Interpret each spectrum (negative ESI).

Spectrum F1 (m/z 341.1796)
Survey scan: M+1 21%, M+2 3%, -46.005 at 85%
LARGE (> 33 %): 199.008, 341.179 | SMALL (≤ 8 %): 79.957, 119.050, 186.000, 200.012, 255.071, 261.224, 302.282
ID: Ion formula C18H29O4S-; adduct and structure open. Confidence 1.00. Observed at 860 s. Collision energy 40.
Peak formulas, by exact mass: 341.179 precursor; 261.224 C18H29O- (loss of SO3); 199.008 C8H7O4S-

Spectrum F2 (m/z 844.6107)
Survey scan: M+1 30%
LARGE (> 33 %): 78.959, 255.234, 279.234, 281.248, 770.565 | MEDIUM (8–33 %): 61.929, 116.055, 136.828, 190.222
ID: Ion formula C46H87NO10P-; adduct and structure open. Likely class: Glycerophospholipids. Confidence 0.98. Observed at 865 s. Collision energy 40.
Peak formulas, by exact mass: 281.248 C18H33O2-; 279.234 C18H31O2-; 255.234 C16H31O2-; 78.959 O3P-

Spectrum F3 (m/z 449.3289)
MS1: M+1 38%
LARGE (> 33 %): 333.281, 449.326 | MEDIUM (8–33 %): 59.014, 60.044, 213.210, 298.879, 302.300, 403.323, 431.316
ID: Ion formula C27H45O5-; adduct and structure open. Confidence 0.96. Observed at 866 s. Collision energy 40.
Peak formulas, by exact mass: 449.326 precursor; 403.323 C26H43O3- (loss of CH2O2); 333.281 C22H37O2-; 59.014 C2H3O2-

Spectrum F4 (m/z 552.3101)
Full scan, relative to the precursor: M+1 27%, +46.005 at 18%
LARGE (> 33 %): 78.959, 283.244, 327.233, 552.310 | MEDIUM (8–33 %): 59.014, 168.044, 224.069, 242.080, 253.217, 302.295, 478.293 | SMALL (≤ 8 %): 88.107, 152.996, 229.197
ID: Ion formula C29H47NO7P-; adduct and structure open. Likely class: Glycerophospholipids. Confidence 0.97. Observed at 870 s. Collision energy 40.
Peak formulas, by exact mass: 552.310 precursor; 327.233 C22H31O2-; 283.244 C21H31-; 253.217 C16H29O2-; 242.080 C7H17NO6P-; 229.197 C17H25-; 224.069 C7H15NO5P-; 168.044 C4H11NO4P-; 152.996 C3H6O5P-; 78.959 O3P-; 59.014 C2H3O2-

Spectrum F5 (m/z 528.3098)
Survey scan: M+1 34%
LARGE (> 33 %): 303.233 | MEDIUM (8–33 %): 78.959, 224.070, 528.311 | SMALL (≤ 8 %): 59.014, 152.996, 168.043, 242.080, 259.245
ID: C27H47NO7P-; most likely C27H48NO7P as [M-H]-. No structure assigned. Confidence 0.99. Observed at 872 s. Collision energy 40.
Peak formulas, by exact mass: 528.311 precursor; 303.233 C20H31O2-; 242.080 C7H17NO6P-; 224.070 C7H15NO5P-; 168.043 C4H11NO4P-; 78.959 O3P-; 59.014 C2H3O2-

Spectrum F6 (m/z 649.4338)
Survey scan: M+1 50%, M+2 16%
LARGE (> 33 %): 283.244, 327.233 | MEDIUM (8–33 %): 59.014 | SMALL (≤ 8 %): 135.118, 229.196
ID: C37H61O9- fits the precursor and fragments; [M-H]- of C37H62O9. Structure not assigned. Observed at 877 s. Collision energy 40.
Peak formulas, by exact mass: 327.233 C22H31O2-; 283.244 C21H31-; 229.196 C17H25-; 59.014 C2H3O2-

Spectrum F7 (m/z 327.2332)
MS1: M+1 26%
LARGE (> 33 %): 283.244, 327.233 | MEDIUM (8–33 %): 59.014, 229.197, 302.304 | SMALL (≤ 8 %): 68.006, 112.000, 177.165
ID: Lipid FA 22:6 (C22H32O2, [M-H]-); chains and positions are not fixed. Confidence 0.95. Observed at 879 s. Collision energy 40.
Peak formulas, by exact mass: 327.233 precursor; 283.244 C21H31- (loss of CO2); 229.197 C17H25- (loss of C5H6O2); 177.165 C13H21-; 59.014 C2H3O2-

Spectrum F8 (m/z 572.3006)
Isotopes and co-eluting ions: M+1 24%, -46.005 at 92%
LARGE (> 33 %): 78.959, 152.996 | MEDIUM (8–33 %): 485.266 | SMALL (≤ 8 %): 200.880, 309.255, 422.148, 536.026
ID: Ion formula C28H47NO9P-; adduct and structure open. Confidence 1.00. Observed at 884 s. Collision energy 40.
Peak formulas, by exact mass: 152.996 C3H6O5P-; 78.959 O3P-

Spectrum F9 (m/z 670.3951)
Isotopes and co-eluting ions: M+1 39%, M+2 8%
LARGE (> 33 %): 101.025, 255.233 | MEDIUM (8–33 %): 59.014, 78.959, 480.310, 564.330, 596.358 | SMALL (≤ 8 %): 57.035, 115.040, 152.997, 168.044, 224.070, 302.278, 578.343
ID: Tentative composition C31H61NO12P-. This ion alone may not settle the call. Confidence 0.88. Observed at 884 s. Collision energy 40.
Peak formulas, by exact mass: 596.358 C28H55NO10P- (loss of C3H6O2); 480.310 C23H47NO7P-; 255.233 C16H31O2-; 224.070 C7H15NO5P-; 115.040 C5H7O3-; 101.025 C4H5O3-; 78.959 O3P-; 59.014 C2H3O2-; 57.035 C3H5O-

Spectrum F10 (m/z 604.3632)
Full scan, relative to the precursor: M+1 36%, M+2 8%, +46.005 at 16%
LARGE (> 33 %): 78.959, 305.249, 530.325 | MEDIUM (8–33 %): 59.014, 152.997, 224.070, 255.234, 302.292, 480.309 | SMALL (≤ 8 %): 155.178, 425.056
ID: Ion formula C30H55NO9P-; adduct and structure open. Confidence 0.96. Observed at 885 s. Collision energy 40.
Peak formulas, by exact mass: 530.325 C27H49NO7P- (loss of C3H6O2); 305.249 C20H33O2-; 255.234 C16H31O2-; 224.070 C7H15NO5P-; 152.997 C3H6O5P-; 78.959 O3P-; 59.014 C2H3O2-

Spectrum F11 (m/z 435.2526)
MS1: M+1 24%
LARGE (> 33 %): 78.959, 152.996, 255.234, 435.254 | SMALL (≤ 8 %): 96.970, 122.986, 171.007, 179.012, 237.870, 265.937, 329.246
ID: Ion formula C21H40O7P-; adduct and structure open. Confidence 1.00. Observed at 886 s. Collision energy 40.
Peak formulas, by exact mass: 435.254 precursor; 255.234 C16H31O2-; 152.996 C3H6O5P-; 96.970 H2O4P-; 78.959 O3P-

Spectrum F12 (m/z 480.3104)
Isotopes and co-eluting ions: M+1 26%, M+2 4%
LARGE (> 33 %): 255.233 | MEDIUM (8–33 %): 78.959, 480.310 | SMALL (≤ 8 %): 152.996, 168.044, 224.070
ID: Ion formula C23H47NO7P-; adduct and structure open. Likely class: Glycerophospholipids. Confidence 1.00. Observed at 887 s. Collision energy 40.
Peak formulas, by exact mass: 480.310 precursor; 255.233 C16H31O2-; 224.070 C7H15NO5P-; 78.959 O3P-

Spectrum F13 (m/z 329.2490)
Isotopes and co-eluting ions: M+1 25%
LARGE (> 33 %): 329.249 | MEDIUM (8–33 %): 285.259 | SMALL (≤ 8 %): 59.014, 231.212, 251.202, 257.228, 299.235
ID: Ion formula C22H33O2-; adduct and structure open. May be an in-source fragment. Confidence 1.00. Observed at 888 s. Collision energy 40.
Peak formulas, by exact mass: 329.249 precursor; 285.259 C21H33- (loss of CO2); 257.228 C19H29- (loss of C3H4O2); 251.202 C16H27O2- (loss of C6H6); 231.212 C17H27- (loss of C5H6O2); 59.014 C2H3O2-

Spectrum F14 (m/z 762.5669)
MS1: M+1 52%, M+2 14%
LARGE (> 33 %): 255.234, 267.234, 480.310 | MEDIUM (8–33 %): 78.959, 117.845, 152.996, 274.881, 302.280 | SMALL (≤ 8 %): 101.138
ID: C41H81NO9P-; most likely C40H80NO7P as [M+HCOO]-. No structure assigned. Likely class: Glycerophospholipids. Confidence 0.92. Observed at 888 s. Collision energy 40.
Peak formulas, by exact mass: 480.310 C23H47NO7P-; 267.234 C17H31O2-; 255.234 C16H31O2-; 152.996 C3H6O5P-; 78.959 O3P-

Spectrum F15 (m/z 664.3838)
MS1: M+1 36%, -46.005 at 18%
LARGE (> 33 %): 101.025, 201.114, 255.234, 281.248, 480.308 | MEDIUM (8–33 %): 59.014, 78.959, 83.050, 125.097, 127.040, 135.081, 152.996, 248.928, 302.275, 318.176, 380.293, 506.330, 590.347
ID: Ion formula C32H59NO11P-; adduct and structure open. Likely class: Glycerophospholipids. Confidence 0.91. Observed at 889 s. Collision energy 40.
Peak formulas, by exact mass: 590.347 C29H53NO9P- (loss of C3H6O2); 380.293 C23H40O4-•; 255.234 C16H31O2-; 201.114 C10H17O4-; 152.996 C3H6O5P-; 135.081 C9H11O-; 127.040 C6H7O3-; 125.097 C8H13O-; 101.025 C4H5O3-; 83.050 C5H7O-; 78.959 O3P-; 59.014 C2H3O2-

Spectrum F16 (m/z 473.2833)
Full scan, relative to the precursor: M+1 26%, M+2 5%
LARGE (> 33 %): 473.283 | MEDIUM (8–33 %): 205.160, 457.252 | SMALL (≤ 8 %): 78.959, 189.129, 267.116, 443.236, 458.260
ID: C28H42O4P-; most likely C28H43O4P as [M-H]-. No structure assigned. Confidence 0.99. Observed at 892 s. Collision energy 40.
Possible structures for C28H43O4P [M-H]- (probability): bis(2,4-ditert-butylphenyl) hydrogen phosphate, CC(C)(C)c1ccc(OP(=O)(O)Oc2ccc(C(C)(C)C)cc2C(C)(C)C)c(C(C)(C)C)c1: 0.44; bis(3,5-ditert-butyl-4-hydroxyphenyl)phosphinic acid, CC(C)(C)c1cc(P(=O)(O)c2cc(C(C)(C)C)c(O)c(C(C)(C)C)c2)cc(C(C)(C)C)c1O: 0.11; bis(3,5-ditert-butylphenyl) hydrogen phosphate, CC(C)(C)c1cc(OP(=O)(O)Oc2cc(C(C)(C)C)cc(C(C)(C)C)c2)cc(C(C)(C)C)c1: 0.04; none of these: 0.41
Peak formulas, by exact mass: 473.283 precursor; 457.252 C27H38O4P- (loss of CH4); 267.116 C14H20O3P-; 205.160 C14H21O-; 189.129 C13H17O-; 78.959 O3P-

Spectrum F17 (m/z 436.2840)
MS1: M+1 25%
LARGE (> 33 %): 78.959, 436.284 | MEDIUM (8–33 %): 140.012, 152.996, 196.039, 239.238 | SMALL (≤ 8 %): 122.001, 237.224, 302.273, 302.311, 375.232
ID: Ion formula C21H43NO6P-; adduct and structure open. Confidence 1.00. Observed at 893 s. Collision energy 40.
Peak formulas, by exact mass: 436.284 precursor; 239.238 C16H31O-; 196.039 C5H11NO5P-; 152.996 C3H6O5P-; 140.012 C2H7NO4P-; 78.959 O3P-

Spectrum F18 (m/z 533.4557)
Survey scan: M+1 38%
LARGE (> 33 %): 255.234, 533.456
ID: Ion formula C32H62NaO4-; adduct and structure open. This ion alone may not settle the call. Confidence 0.93. Observed at 894 s. Collision energy 40.
Peak formulas, by exact mass: 533.456 precursor; 255.234 C16H31O2-

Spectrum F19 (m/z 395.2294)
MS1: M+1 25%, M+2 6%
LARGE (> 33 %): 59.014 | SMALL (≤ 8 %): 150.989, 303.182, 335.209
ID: Level 4: C18H35O9-. Observed at 897 s. Collision energy 40.
Peak formulas, by exact mass: 335.209 C16H31O7- (loss of C2H4O2); 303.182 C15H27O6- (loss of C3H8O3); 150.989 C3H3O7-; 59.014 C2H3O2-

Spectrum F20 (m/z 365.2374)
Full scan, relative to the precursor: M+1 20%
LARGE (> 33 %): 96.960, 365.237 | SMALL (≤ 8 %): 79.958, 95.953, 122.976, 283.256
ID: C18H37O5S-; most likely C18H38O5S as [M-H]-. No structure assigned. Confidence 0.98. Observed at 902 s. Collision energy 40.
Possible structures for C18H38O5S [M-H]- (probability): 2-hexadecoxyethyl hydrogen sulfate, CCCCCCCCCCCCCCCCOCCOS(=O)(=O)O: 0.48; none of these: 0.52
Peak formulas, by exact mass: 365.237 precursor; 122.976 C2H3O4S-; 96.960 HO4S-

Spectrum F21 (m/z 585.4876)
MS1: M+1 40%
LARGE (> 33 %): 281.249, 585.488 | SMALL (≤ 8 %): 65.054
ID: Ion formula C36H66NaO4-; adduct and structure open. This ion alone may not settle the call. Confidence 0.97. Observed at 902 s. Collision energy 40.
Peak formulas, by exact mass: 585.488 precursor; 281.249 C18H33O2-

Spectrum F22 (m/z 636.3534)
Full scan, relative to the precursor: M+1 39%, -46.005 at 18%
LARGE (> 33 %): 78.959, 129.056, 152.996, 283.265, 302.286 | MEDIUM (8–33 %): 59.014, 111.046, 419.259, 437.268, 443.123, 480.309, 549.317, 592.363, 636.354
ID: Ion formula C30H55NO11P-; adduct and structure open. Confidence 0.97. Observed at 906 s. Collision energy 40.
Peak formulas, by exact mass: 636.354 precursor; 592.363 C29H55NO9P- (loss of CO2); 480.309 C27H44O7-•; 437.268 C21H42O7P-; 419.259 C21H40O6P-; 302.286 C21H36N-; 283.265 C18H35O2-; 152.996 C3H6O5P-; 129.056 C6H9O3-; 111.046 C6H7O2-; 78.959 O3P-; 59.014 C2H3O2-

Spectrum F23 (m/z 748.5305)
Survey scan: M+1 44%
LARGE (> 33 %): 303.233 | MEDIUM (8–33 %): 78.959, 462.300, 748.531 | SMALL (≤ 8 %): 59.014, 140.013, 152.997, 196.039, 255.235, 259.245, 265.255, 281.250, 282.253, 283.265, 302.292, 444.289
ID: C43H75NO7P-; most likely C43H76NO7P as [M-H]-. No structure assigned. Likely class: Glycerophospholipids. Confidence 0.98. Observed at 909 s. Collision energy 40.
Peak formulas, by exact mass: 748.531 precursor; 462.300 C23H45NO6P-; 444.289 C23H43NO5P-; 303.233 C20H31O2-; 281.250 C18H33O2-; 140.013 C2H7NO4P-; 78.959 O3P-; 59.014 C2H3O2-

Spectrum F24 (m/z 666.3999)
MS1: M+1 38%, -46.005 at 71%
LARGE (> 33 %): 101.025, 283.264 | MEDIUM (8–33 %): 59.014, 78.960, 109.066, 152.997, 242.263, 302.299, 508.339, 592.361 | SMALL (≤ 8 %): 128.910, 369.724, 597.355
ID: Ion formula C32H61NO11P-; adduct and structure open. This ion alone may not settle the call. Confidence 0.91. Observed at 911 s. Collision energy 40.
Peak formulas, by exact mass: 283.264 C18H35O2-; 152.997 C3H6O5P-; 109.066 C7H9O-; 101.025 C4H5O3-; 78.960 O3P-; 59.014 C2H3O2-

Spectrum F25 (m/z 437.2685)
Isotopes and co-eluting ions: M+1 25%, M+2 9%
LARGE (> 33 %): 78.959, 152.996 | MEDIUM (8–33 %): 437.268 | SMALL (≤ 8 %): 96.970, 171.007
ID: C21H43O7P, seen as [M-H]-: LPA 18:0. The spectrum gives chain length, not branching or attachment site. Observed at 911 s. Collision energy 40.
Peak formulas, by exact mass: 437.268 precursor; 171.007 C3H8O6P-; 152.996 C3H6O5P-; 96.970 H2O4P-; 78.959 O3P-

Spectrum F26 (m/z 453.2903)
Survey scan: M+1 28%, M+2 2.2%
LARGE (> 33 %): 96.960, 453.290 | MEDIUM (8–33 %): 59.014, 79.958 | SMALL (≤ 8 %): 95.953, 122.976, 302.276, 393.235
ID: C22H45O7S-; most likely C22H46O7S as [M-H]-. No structure assigned. Confidence 0.97. Observed at 914 s. Collision energy 40.
Possible structures for C22H46O7S [M-H]- (probability): 2-[2-(2-hexadecoxyethoxy)ethoxy]ethyl hydrogen sulfate, CCCCCCCCCCCCCCCCOCCOCCOCCOS(=O)(=O)O: 0.43; none of these: 0.57
Peak formulas, by exact mass: 453.290 precursor; 122.976 C2H3O4S-; 96.960 HO4S-; 59.014 C2H3O2-

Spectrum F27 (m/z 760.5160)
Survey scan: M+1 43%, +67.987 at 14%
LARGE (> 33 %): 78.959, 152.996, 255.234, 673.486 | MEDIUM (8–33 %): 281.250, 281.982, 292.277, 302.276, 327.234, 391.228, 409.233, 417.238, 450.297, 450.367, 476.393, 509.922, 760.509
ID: Head-group and chain ions give phosphatidylserine: PS 16:0_18:1, C40H76NO10P, [M-H]-. Observed at 916 s. Collision energy 40.
Peak formulas, by exact mass: 760.509 precursor; 391.228 C19H36O6P-; 327.234 C22H31O2-; 281.250 C18H33O2-; 255.234 C16H31O2-; 152.996 C3H6O5P-; 78.959 O3P-

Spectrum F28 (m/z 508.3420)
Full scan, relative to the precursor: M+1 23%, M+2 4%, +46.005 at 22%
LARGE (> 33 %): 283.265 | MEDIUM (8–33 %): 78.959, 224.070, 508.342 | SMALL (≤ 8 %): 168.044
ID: Ion formula C25H51NO7P-; adduct and structure open. Likely class: Glycerophospholipids. Confidence 1.00. Observed at 918 s. Collision energy 40.
Peak formulas, by exact mass: 508.342 precursor; 283.265 C18H35O2-; 224.070 C7H15NO5P-; 78.959 O3P-

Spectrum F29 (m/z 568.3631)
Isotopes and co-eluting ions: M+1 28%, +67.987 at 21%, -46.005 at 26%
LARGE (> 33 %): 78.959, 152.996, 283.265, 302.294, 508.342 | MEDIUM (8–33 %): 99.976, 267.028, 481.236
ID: Level 3: LPC 18:0 | C26H54NO7P | [M+HCOO]-. Observed at 920 s. Collision energy 40.
Peak formulas, by exact mass: 508.342 C25H51NO7P- (loss of C2H4O2); 283.265 C18H35O2-; 267.028 C8H12O8P-; 152.996 C3H6O5P-; 78.959 O3P-

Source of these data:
Species: Mus musculus
Instrument: Thermo Q Exactive HF hybrid Orbitrap
Study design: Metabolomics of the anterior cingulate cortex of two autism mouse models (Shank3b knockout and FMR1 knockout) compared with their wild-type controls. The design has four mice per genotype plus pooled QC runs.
Strain: FVB129 (wild-type control for FMR1)
Material: anterior cingulate cortex
Genotype: wild type
Sample: treatment: WT; sample source: Anterior Cingulate Cortex
Study: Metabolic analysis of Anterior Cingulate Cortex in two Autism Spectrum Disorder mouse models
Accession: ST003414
